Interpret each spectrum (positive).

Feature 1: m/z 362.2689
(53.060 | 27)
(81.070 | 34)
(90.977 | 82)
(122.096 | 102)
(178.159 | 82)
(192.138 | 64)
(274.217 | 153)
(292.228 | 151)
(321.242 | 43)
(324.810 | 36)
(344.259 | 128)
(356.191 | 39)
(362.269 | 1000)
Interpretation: The ion is C22H36NO3+. Confidence 0.98. RT 430 s.
Possible structures for C22H35NO3 [M+H]+ (probability): Dapholdhamine B, CC(C)C1CCC2(C)C3CC4C5CCCC4(O)C2(CCC(=O)O)C1N5C3 (18%) | CC(C)C1CCC2(C)C3CC4C5CCCC4(O)N(C3)C1C52CCC(=O)O (8%) | CC(C)C1CCC2(C)C3CCC45C(O)CCC4C2(CCC(=O)O)C1N5C3 (5%) | something else (69%)
Fragment ions: m/z 81.070 C6H9+ | m/z 122.096 C8H12N+ | m/z 178.159 C12H20N+ | m/z 192.138 C12H18NO+ | m/z 274.217 C18H28NO+ | m/z 292.228 C18H30NO2+ | m/z 321.242 C20H33O3+ | m/z 344.259 C22H34NO2+ | m/z 362.269 C22H36NO3+ precursor

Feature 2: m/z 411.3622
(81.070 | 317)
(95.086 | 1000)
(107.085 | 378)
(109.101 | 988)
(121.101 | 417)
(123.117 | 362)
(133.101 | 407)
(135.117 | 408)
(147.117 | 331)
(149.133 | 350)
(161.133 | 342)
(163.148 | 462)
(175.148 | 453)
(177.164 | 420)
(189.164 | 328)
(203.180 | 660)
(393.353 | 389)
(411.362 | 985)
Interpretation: The ion is C29H47O+. Likely class: Prenol lipids. Confidence 1.00. RT 473 s.
Fragment ions: m/z 81.070 C6H9+ | m/z 95.086 C7H11+ | m/z 107.085 C8H11+ | m/z 109.101 C8H13+ | m/z 121.101 C9H13+ | m/z 123.117 C9H15+ | m/z 133.101 C10H13+ | m/z 135.117 C10H15+ | m/z 147.117 C11H15+ | m/z 149.133 C11H17+ | m/z 161.133 C12H17+ | m/z 163.148 C12H19+ | m/z 175.148 C13H19+ | m/z 177.164 C13H21+ | m/z 189.164 C14H21+ | m/z 203.180 C15H23+ | m/z 411.362 C29H47O+ precursor

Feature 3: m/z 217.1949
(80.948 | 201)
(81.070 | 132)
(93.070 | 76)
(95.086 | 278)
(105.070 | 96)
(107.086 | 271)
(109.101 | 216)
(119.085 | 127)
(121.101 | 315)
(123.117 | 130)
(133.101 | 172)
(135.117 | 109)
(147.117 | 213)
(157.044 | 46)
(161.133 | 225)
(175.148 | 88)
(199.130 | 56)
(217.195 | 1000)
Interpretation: The ion is C16H25+. Confidence 1.00. RT 430 s.
Fragment ions: m/z 81.070 C6H9+ | m/z 93.070 C7H9+ | m/z 95.086 C7H11+ | m/z 105.070 C8H9+ | m/z 107.086 C8H11+ | m/z 109.101 C8H13+ | m/z 119.085 C9H11+ | m/z 121.101 C9H13+ | m/z 123.117 C9H15+ | m/z 133.101 C10H13+ | m/z 135.117 C10H15+ | m/z 147.117 C11H15+ | m/z 161.133 C12H17+ | m/z 175.148 C13H19+ | m/z 217.195 C16H25+ precursor

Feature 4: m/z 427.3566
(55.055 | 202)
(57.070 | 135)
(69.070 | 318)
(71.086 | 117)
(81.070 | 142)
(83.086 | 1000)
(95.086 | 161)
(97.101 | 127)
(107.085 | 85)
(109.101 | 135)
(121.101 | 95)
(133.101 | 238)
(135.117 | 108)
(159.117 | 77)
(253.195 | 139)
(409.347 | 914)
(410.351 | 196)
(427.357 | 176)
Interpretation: The ion is C29H47O2+. Likely class: Steroids and steroid derivatives. Confidence 1.00. RT 438 s.
Fragment ions: m/z 55.055 C4H7+ | m/z 57.070 C4H9+ | m/z 69.070 C5H9+ | m/z 71.086 C5H11+ | m/z 81.070 C6H9+ | m/z 83.086 C6H11+ | m/z 95.086 C7H11+ | m/z 97.101 C7H13+ | m/z 107.085 C8H11+ | m/z 109.101 C8H13+ | m/z 121.101 C9H13+ | m/z 133.101 C10H13+ | m/z 135.117 C10H15+ | m/z 159.117 C12H15+ | m/z 253.195 C19H25+ | m/z 409.347 C29H45O+ | m/z 427.357 C29H47O2+ precursor

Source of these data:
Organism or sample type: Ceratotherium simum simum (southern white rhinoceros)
MS platform: Q Exactive
Study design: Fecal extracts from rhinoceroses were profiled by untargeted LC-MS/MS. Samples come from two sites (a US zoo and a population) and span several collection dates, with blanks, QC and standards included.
Run details: health: healthy; method: C18 reverse phase, positive ESI, Q Exactive; extract: methanol-water (1:1); material: feces; sex: female; latitude and longitude as deposited: 32.88 N, 117.23 W; setting: zoo
Data set: SD Zoo - Rhino fecal samples 2019
Keywords: Rhino, fecal
MassIVE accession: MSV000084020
